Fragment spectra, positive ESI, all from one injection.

{"spectrum": "S1", "pepmass": 423.2740, "precursor_charge": "1+", "mass": [53.039, 55.055, 67.055, 69.071, 72.082, 79.055, 81.071, 91.055, 93.070, 95.050, 95.086, 98.061, 105.070, 107.050, 107.086, 109.102, 114.092, 115.054, 115.087, 117.070, 119.086, 121.102, 129.070, 131.086, 131.118, 133.101, 143.086, 145.065, 145.101, 157.097, 159.117, 229.195, 257.190, 387.302, 405.263, 405.310], "I": [13, 57, 100, 19, 64, 73, 65, 95, 53, 27, 41, 33, 47, 19, 27, 12, 76, 16, 28, 38, 24, 13, 15, 37, 28, 15, 11, 11, 21, 32, 13, 14, 28, 11, 10, 16], "ion": ["C4H5+", "C4H7+", "C5H7+", "C5H9+", "", "C6H7+", "C6H9+", "C7H7+", "C7H9+", "C6H7O+", "C7H11+", "", "C8H9+", "C7H7O+", "C8H11+", "C8H13+", "", "C9H7+", "", "C9H9+", "C9H11+", "C9H13+", "C10H9+", "C10H11+", "", "C10H13+", "C11H11+", "C10H9O+", "C11H13+", "", "C12H15+", "", "", "", "", ""]}
Call: Ion formula C24H39O6+; adduct and structure open. tR 5.2 min. Collision energy 60.

{"spectrum": "S2", "pepmass": 451.3204, "precursor_charge": "1+", "mass": [55.055, 65.039, 67.055, 79.055, 81.070, 83.049, 91.055, 93.070, 95.050, 95.086, 97.075, 105.070, 107.086, 109.065, 109.102, 115.054, 117.070, 119.086, 121.101, 128.062, 129.070, 131.086, 133.102, 143.086, 145.101, 147.117, 155.085, 157.101, 159.117, 171.117, 173.133, 175.148, 185.131, 211.147], "I": [42, 11, 65, 54, 67, 11, 77, 73, 37, 63, 9, 100, 59, 12, 15, 16, 15, 78, 22, 19, 37, 44, 45, 19, 49, 36, 9, 22, 20, 15, 11, 13, 10, 10], "ion": ["C4H7+", "C5H5+", "C5H7+", "C6H7+", "C6H9+", "C5H7O+", "C7H7+", "C7H9+", "C6H7O+", "C7H11+", "", "C8H9+", "C8H11+", "C7H9O+", "C8H13+", "C9H7+", "C9H9+", "C9H11+", "C9H13+", "C10H8+•", "C10H9+", "C10H11+", "C10H13+", "C11H11+", "", "C11H15+", "", "C12H13+", "C12H15+", "", "C13H17+", "C13H19+", "", ""]}
Call: Ion formula C30H43O3+; adduct and structure open. tR 5.2 min. Collision energy 60.

{"spectrum": "S3", "pepmass": 423.3215, "precursor_charge": "1+", "mass": [53.039, 55.055, 65.039, 67.055, 69.071, 72.045, 72.082, 79.055, 81.071, 91.055, 93.070, 95.050, 95.086, 98.061, 105.070, 107.050, 107.086, 109.102, 114.092, 115.055, 115.087, 117.070, 119.086, 128.062, 129.070, 131.086, 131.118, 143.085, 145.064, 145.101, 157.097, 187.112, 229.194, 257.190, 387.299, 405.311], "I": [10, 54, 9, 92, 20, 13, 57, 61, 55, 100, 36, 18, 34, 35, 33, 16, 14, 9, 71, 13, 28, 34, 15, 8, 14, 28, 32, 8, 9, 16, 27, 9, 13, 33, 12, 18], "ion": ["C4H5+", "C4H7+", "C5H5+", "C5H7+", "C5H9+", "C3H6NO+", "C4H10N+", "C6H7+", "C6H9+", "C7H7+", "C7H9+", "C6H7O+", "C7H11+", "C5H8NO+", "C8H9+", "C7H7O+", "C8H11+", "C8H13+", "C6H12NO+", "C9H7+", "C5H11N2O+", "C9H9+", "C9H11+", "", "C10H9+", "C10H11+", "C6H15N2O+", "C11H11+", "C10H9O+", "C11H13+", "C7H13N2O2+", "C13H15O+", "", "", "", ""]}
Call: Best ion formula, uncertain: C24H43N2O4+. tR 5.3 min. Collision energy 60.

{"spectrum": "S4", "pepmass": 469.3315, "precursor_charge": "1+", "mass": [55.055, 67.055, 69.071, 79.055, 81.070, 83.050, 91.055, 93.070, 95.050, 95.086, 105.070, 107.086, 109.101, 115.054, 117.070, 119.086, 121.101, 128.062, 129.070, 131.086, 133.101, 141.070, 142.078, 143.085, 144.093, 145.101, 147.117, 157.101, 159.117, 161.132, 171.117, 173.132, 175.148, 187.148, 411.288, 451.319], "I": [33, 42, 15, 39, 43, 8, 76, 44, 22, 51, 100, 42, 19, 6, 28, 73, 28, 8, 21, 41, 34, 8, 10, 21, 8, 42, 16, 28, 46, 23, 8, 25, 19, 17, 8, 8], "ion": ["C4H7+", "C5H7+", "C5H9+", "C6H7+", "C6H9+", "C5H7O+", "C7H7+", "C7H9+", "C6H7O+", "C7H11+", "C8H9+", "C8H11+", "C8H13+", "C9H7+", "C9H9+", "C9H11+", "C9H13+", "", "C10H9+", "C10H11+", "C10H13+", "C11H9+", "", "C11H11+", "", "C11H13+", "C11H15+", "C12H13+", "C12H15+", "", "C13H15+", "C13H17+", "C13H19+", "", "", ""]}
Call: Ion formula C30H45O4+; adduct and structure open. tR 5.3 min. Collision energy 60.

{"spectrum": "S5", "pepmass": 256.2998, "precursor_charge": "1+", "mass": [55.055, 57.071, 67.055, 71.086, 91.055, 144.175, 169.873, 194.995, 256.300], "I": [2, 50, 2, 30, 2, 13, 2, 2, 100], "ion": ["C4H7+", "C4H9+", "", "C5H11+", "", "C9H22N+", "", "", "C17H38N+ precursor"]}
Call: Ion formula C17H38N+; adduct and structure open. Likely class: Organonitrogen compounds. tR 5.3 min. Collision energy 60.

{"spectrum": "S6", "pepmass": 228.1958, "precursor_charge": "1+", "mass": [55.055, 55.935, 57.071, 65.039, 67.055, 69.071, 71.086, 72.938, 79.055, 81.071, 83.086, 85.066, 90.948, 91.055, 93.070, 95.086, 97.102, 105.070, 109.102, 111.080, 113.964, 116.144, 118.967, 119.086, 133.101, 175.148], "I": [79, 9, 20, 3, 100, 31, 4, 5, 23, 65, 22, 3, 8, 13, 14, 87, 9, 8, 32, 4, 3, 6, 8, 9, 8, 19], "ion": ["C4H7+", "", "C4H9+", "", "C5H7+", "C5H9+", "", "", "C6H7+", "C6H9+", "C6H11+", "", "", "C7H7+", "C7H9+", "C7H11+", "C7H13+", "C8H9+", "C8H13+", "", "", "C7H18N+", "", "C9H11+", "C10H13+", "C13H19+"]}
Call: Ion formula C13H26NO2+; adduct and structure open. tR 5.3 min. Collision energy 60.

{"spectrum": "S7", "pepmass": 485.3261, "precursor_charge": "1+", "mass": [55.055, 67.055, 69.071, 79.055, 81.071, 91.055, 93.070, 95.050, 95.086, 105.070, 107.086, 109.102, 117.070, 119.086, 121.101, 128.062, 129.070, 130.078, 131.086, 133.101, 142.078, 143.086, 145.101, 147.116, 157.102, 159.117, 161.133, 171.117, 173.132, 175.148, 185.133, 187.148, 199.148, 201.164, 233.154, 421.308], "I": [25, 46, 12, 40, 47, 59, 47, 15, 46, 89, 34, 20, 21, 71, 30, 10, 25, 19, 32, 34, 11, 35, 100, 20, 33, 29, 19, 12, 22, 11, 14, 73, 11, 13, 12, 10], "ion": ["C4H7+", "C5H7+", "C5H9+", "C6H7+", "C6H9+", "C7H7+", "C7H9+", "C6H7O+", "C7H11+", "C8H9+", "C8H11+", "C8H13+", "C9H9+", "C9H11+", "C9H13+", "C10H8+•", "C10H9+", "C10H10+•", "C10H11+", "C10H13+", "C11H10+•", "C11H11+", "C11H13+", "", "C12H13+", "C12H15+", "C12H17+", "C13H15+", "", "C13H19+", "C14H17+", "C14H19+", "", "C15H21+", "C15H21O2+", ""]}
Call: Ion formula C30H45O5+; adduct and structure open. tR 5.4 min. Collision energy 60.

{"spectrum": "S8", "pepmass": 330.2638, "precursor_charge": "1+", "mass": [57.071, 70.066, 71.086, 73.029, 74.061, 116.071, 212.237, 258.242, 284.258, 330.264], "I": [15, 6, 4, 100, 4, 5, 7, 5, 30, 38], "ion": ["C4H9+", "C4H8N+", "", "C3H5O2+", "", "C5H10NO2+", "C14H30N+", "", "", "C18H36NO4+ precursor"]}
Call: Ion formula C18H36NO4+; adduct and structure open. tR 5.4 min. Collision energy 60.

{"spectrum": "S9", "pepmass": 407.2788, "precursor_charge": "1+", "mass": [53.039, 55.055, 67.055, 69.071, 79.055, 81.071, 91.055, 93.070, 95.050, 95.086, 105.070, 107.086, 109.101, 117.070, 119.086, 121.101, 128.062, 129.070, 131.086, 133.101, 135.117, 141.070, 142.078, 143.086, 145.101, 147.117, 157.101, 159.117, 161.132, 173.132, 199.148, 201.163, 213.163, 335.235, 343.263, 353.247], "I": [11, 41, 82, 17, 64, 81, 88, 100, 20, 87, 90, 62, 25, 20, 54, 21, 14, 20, 35, 32, 16, 12, 13, 32, 31, 18, 20, 23, 12, 13, 11, 12, 11, 20, 12, 41], "ion": ["C4H5+", "C4H7+", "C5H7+", "C5H9+", "C6H7+", "C6H9+", "C7H7+", "C7H9+", "C6H7O+", "C7H11+", "C8H9+", "C8H11+", "C8H13+", "C9H9+", "C9H11+", "C9H13+", "C10H8+•", "C10H9+", "C10H11+", "C10H13+", "C10H15+", "C11H9+", "C11H10+•", "C11H11+", "C11H13+", "C11H15+", "C12H13+", "C12H15+", "", "C13H17+", "C15H19+", "", "", "", "", ""]}
Call: Ion formula C24H39O5+; adduct and structure open. Likely class: Steroids and steroid derivatives. tR 5.5 min. Collision energy 60.

{"spectrum": "S10", "pepmass": 223.1328, "precursor_charge": "1+", "mass": [51.941, 55.055, 56.943, 57.071, 67.055, 67.936, 68.998, 69.071, 72.938, 79.055, 81.071, 85.946, 90.948, 91.055, 93.071, 95.050, 96.938, 97.065, 102.948, 105.070, 107.086, 113.964, 114.948, 119.085, 131.975, 132.959, 141.959, 155.975, 156.983, 159.117, 159.969, 165.070, 177.127, 177.955, 205.122, 223.133], "I": [6, 5, 21, 100, 14, 12, 48, 14, 30, 30, 47, 4, 6, 19, 11, 6, 13, 6, 12, 6, 11, 26, 15, 4, 18, 26, 6, 22, 5, 4, 11, 4, 23, 8, 5, 64], "ion": ["", "C4H7+", "", "C4H9+", "C5H7+", "", "C3HO2+", "C5H9+", "", "C6H7+", "C6H9+", "", "", "C7H7+", "C7H9+", "C6H7O+", "", "C6H9O+", "", "C8H9+", "C8H11+", "", "", "C9H11+", "", "", "", "", "", "C12H15+", "", "", "", "", "", "C13H19O3+ precursor"]}
Call: Ion formula C13H19O3+; adduct and structure open. tR 5.6 min. Collision energy 60.

{"spectrum": "S11", "pepmass": 161.1324, "precursor_charge": "1+", "mass": [53.039, 55.055, 65.039, 67.055, 69.071, 79.055, 81.070, 91.055, 93.070, 95.050, 95.086, 103.055, 105.070, 106.073, 107.086, 115.054, 116.050, 117.070, 119.086, 131.086, 133.101, 161.132], "I": [6, 16, 7, 30, 7, 40, 31, 87, 23, 18, 10, 9, 100, 4, 6, 3, 4, 14, 55, 7, 24, 53], "ion": ["C4H5+", "C4H7+", "C5H5+", "C5H7+", "C5H9+", "C6H7+", "C6H9+", "C7H7+", "C7H9+", "", "C7H11+", "C8H7+", "C8H9+", "", "C8H11+", "", "", "C9H9+", "C9H11+", "C10H11+", "C10H13+", "C12H17+ precursor"]}
Call: Ion formula C12H17+; adduct and structure open. tR 5.6 min. Collision energy 60.

{"spectrum": "S12", "pepmass": 243.2104, "precursor_charge": "1+", "mass": [53.039, 55.055, 67.055, 69.071, 79.055, 81.071, 83.086, 91.055, 93.070, 95.050, 95.086, 105.045, 105.070, 107.086, 109.102, 115.055, 117.070, 119.086, 121.101, 129.070, 131.086, 133.101, 135.117, 143.086, 145.101, 147.117, 149.133, 159.117, 161.132, 163.148, 173.133, 175.149, 187.148, 201.164, 215.180, 243.211], "I": [7, 24, 51, 10, 45, 70, 3, 64, 56, 12, 56, 3, 65, 39, 18, 2, 16, 33, 16, 5, 21, 20, 28, 3, 18, 24, 19, 12, 16, 3, 10, 3, 18, 9, 2, 100], "ion": ["C4H5+", "C4H7+", "C5H7+", "C5H9+", "C6H7+", "C6H9+", "", "C7H7+", "C7H9+", "", "C7H11+", "", "C8H9+", "C8H11+", "C8H13+", "", "C9H9+", "C9H11+", "C9H13+", "C10H9+", "C10H11+", "C10H13+", "C10H15+", "", "C11H13+", "C11H15+", "C11H17+", "C12H15+", "C12H17+", "", "C13H17+", "", "C14H19+", "C15H21+", "", "C18H27+ precursor"]}
Call: Ion formula C18H27+; adduct and structure open. tR 5.7 min. Collision energy 60.

{"spectrum": "S13", "pepmass": 247.1690, "precursor_charge": "1+", "mass": [53.040, 55.055, 59.050, 67.055, 69.071, 79.055, 81.070, 85.065, 91.055, 93.070, 95.050, 95.086, 98.985, 101.060, 103.055, 105.070, 107.086, 115.055, 117.070, 119.086, 121.101, 128.062, 129.070, 130.078, 131.086, 133.101, 143.086, 145.101, 147.117, 157.101, 159.117, 169.101, 187.148, 211.148, 229.158, 247.169], "I": [9, 48, 8, 22, 7, 36, 33, 7, 78, 30, 14, 21, 6, 8, 7, 100, 17, 7, 23, 70, 8, 7, 14, 9, 57, 25, 10, 38, 19, 10, 22, 9, 28, 16, 11, 38], "ion": ["C4H5+", "C4H7+", "C3H7O+", "C5H7+", "C5H9+", "C6H7+", "C6H9+", "C5H9O+", "C7H7+", "C7H9+", "C6H7O+", "C7H11+", "", "C5H9O2+", "C8H7+", "C8H9+", "C8H11+", "C9H7+", "C9H9+", "C9H11+", "C9H13+", "", "C10H9+", "", "C10H11+", "C10H13+", "C11H11+", "C11H13+", "C11H15+", "C12H13+", "C12H15+", "C13H13+", "", "C16H19+", "", "C16H23O2+ precursor"]}
Call: Ion formula C16H23O2+; adduct and structure open. tR 5.7 min. Collision energy 60.

{"spectrum": "S14", "pepmass": 207.1378, "precursor_charge": "1+", "mass": [53.039, 55.055, 56.966, 57.936, 67.055, 69.071, 71.050, 79.055, 81.071, 84.960, 85.065, 91.055, 93.070, 95.050, 95.086, 102.971, 103.055, 105.070, 107.086, 109.065, 115.054, 115.964, 116.972, 117.070, 119.086, 129.070, 133.101, 133.975, 143.997, 145.101, 147.117, 161.132, 162.055, 171.116, 189.128, 207.138], "I": [7, 38, 9, 6, 12, 5, 8, 37, 13, 41, 5, 76, 27, 16, 5, 9, 6, 91, 18, 6, 5, 10, 17, 12, 71, 6, 12, 5, 5, 12, 100, 8, 14, 5, 12, 11], "ion": ["C4H5+", "C4H7+", "", "", "C5H7+", "C5H9+", "C4H7O+", "C6H7+", "C6H9+", "", "C5H9O+", "C7H7+", "C7H9+", "C6H7O+", "C7H11+", "", "C8H7+", "C8H9+", "C8H11+", "C7H9O+", "", "", "", "C9H9+", "C9H11+", "C10H9+", "C10H13+", "", "", "C11H13+", "C11H15+", "C12H17+", "", "", "C13H17O+", "C13H19O2+ precursor"]}
Call: Ion formula C13H19O2+; adduct and structure open. tR 5.7 min. Collision energy 60.

{"spectrum": "S15", "pepmass": 215.1793, "precursor_charge": "1+", "mass": [53.039, 55.055, 65.039, 67.055, 69.071, 79.055, 81.071, 83.086, 91.055, 92.905, 93.070, 95.050, 95.086, 103.055, 105.070, 107.086, 109.102, 117.070, 119.086, 121.102, 128.062, 129.070, 130.078, 131.086, 133.101, 135.117, 143.085, 144.093, 145.101, 147.117, 151.940, 159.117, 171.116, 173.132, 187.148, 215.179], "I": [5, 13, 5, 29, 3, 41, 36, 5, 63, 4, 40, 13, 24, 5, 68, 24, 9, 21, 33, 20, 3, 9, 3, 27, 25, 9, 3, 6, 29, 7, 3, 28, 3, 10, 5, 100], "ion": ["C4H5+", "C4H7+", "C5H5+", "C5H7+", "C5H9+", "C6H7+", "C6H9+", "C6H11+", "C7H7+", "", "C7H9+", "", "C7H11+", "C8H7+", "C8H9+", "C8H11+", "C8H13+", "C9H9+", "C9H11+", "C9H13+", "", "C10H9+", "", "C10H11+", "C10H13+", "C10H15+", "C11H11+", "", "C11H13+", "C11H15+", "", "C12H15+", "", "C13H17+", "C14H19+", "C16H23+ precursor"]}
Call: Ion formula C16H23+; adduct and structure open. tR 5.7 min. Collision energy 60.

{"spectrum": "S16", "pepmass": 286.2737, "precursor_charge": "1+", "mass": [55.055, 56.050, 56.966, 57.071, 58.066, 60.045, 67.055, 69.071, 70.066, 71.086, 73.029, 79.055, 81.071, 83.086, 86.061, 91.055, 95.086, 105.070, 107.086, 109.101, 240.268, 256.264, 268.263, 286.274], "I": [49, 79, 4, 50, 20, 51, 33, 22, 10, 11, 6, 9, 24, 12, 11, 23, 25, 7, 5, 8, 30, 70, 60, 100], "ion": ["C4H7+", "C3H6N+", "", "C4H9+", "C3H8N+", "C2H6NO+", "C5H7+", "C5H9+", "C4H8N+", "C5H11+", "C3H5O2+", "C6H7+", "C6H9+", "C6H11+", "C4H8NO+", "C7H7+", "C7H11+", "C8H9+", "C8H11+", "C8H13+", "", "C16H34NO+", "", "C17H36NO2+ precursor"]}
Call: Ion formula C17H36NO2+; adduct and structure open. Likely class: Organooxygen compounds. tR 5.9 min. Collision energy 60.

{"spectrum": "S17", "pepmass": 450.4050, "precursor_charge": "1+", "mass": [55.055, 58.066, 67.055, 69.071, 72.045, 72.082, 79.055, 81.071, 84.081, 91.055, 93.070, 95.086, 100.076, 320.293, 334.310, 433.378, 450.405], "I": [9, 10, 17, 5, 10, 22, 5, 12, 8, 4, 3, 7, 100, 11, 8, 4, 53], "ion": ["C4H7+", "C3H8N+", "C5H7+", "C5H9+", "C3H6NO+", "C4H10N+", "C6H7+", "C6H9+", "C5H10N+", "", "", "C7H11+", "C5H10NO+", "", "", "", "C27H52N3O2+ precursor"]}
Call: C27H52N3O2+; most likely C27H51N3O2 as [M+H]+. No structure assigned. tR 5.9 min. Collision energy 60.
Candidates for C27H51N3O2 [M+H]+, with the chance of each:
  CCCCCC=CCC=CCCCCCCCC(=O)NCCCCNCCCNC(C)=O (in silico) 17%
  none of these 83%

{"spectrum": "S18", "pepmass": 501.3206, "precursor_charge": "1+", "mass": [55.055, 67.055, 79.055, 81.071, 91.055, 93.070, 95.050, 95.086, 105.070, 107.086, 109.102, 117.070, 119.086, 121.101, 128.062, 129.070, 131.086, 133.101, 141.070, 142.078, 143.086, 145.101, 147.117, 149.096, 155.086, 156.093, 157.101, 159.117, 169.101, 170.109, 171.116, 173.132, 175.148, 185.133, 187.148, 199.148], "I": [65, 34, 37, 32, 73, 54, 17, 31, 100, 50, 22, 22, 95, 23, 15, 25, 47, 35, 13, 26, 33, 58, 20, 29, 20, 21, 33, 34, 12, 20, 18, 20, 29, 28, 18, 15], "ion": ["C4H7+", "C5H7+", "C6H7+", "C6H9+", "C7H7+", "C7H9+", "C6H7O+", "C7H11+", "C8H9+", "C8H11+", "C8H13+", "C9H9+", "C9H11+", "C9H13+", "C10H8+•", "C10H9+", "C10H11+", "C10H13+", "C11H9+", "C11H10+•", "C11H11+", "C11H13+", "C11H15+", "C10H13O+", "C12H11+", "C12H12+•", "C12H13+", "C12H15+", "C13H13+", "", "", "C13H17+", "C13H19+", "C14H17+", "C14H19+", "C15H19+"]}
Call: Ion formula C30H45O6+; adduct and structure open. tR 5.9 min. Collision energy 60.

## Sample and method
Species: Rattus norvegicus
Acquired on: Thermo Q Exactive Orbitrap
Dose: 100 mg/kg body weight
Health: CCl4-induced liver fibrosis
Material: feces
Time: 2 weeks
Run details: treatment: 40% CCl4 + corn oil(Two times each week)
Study: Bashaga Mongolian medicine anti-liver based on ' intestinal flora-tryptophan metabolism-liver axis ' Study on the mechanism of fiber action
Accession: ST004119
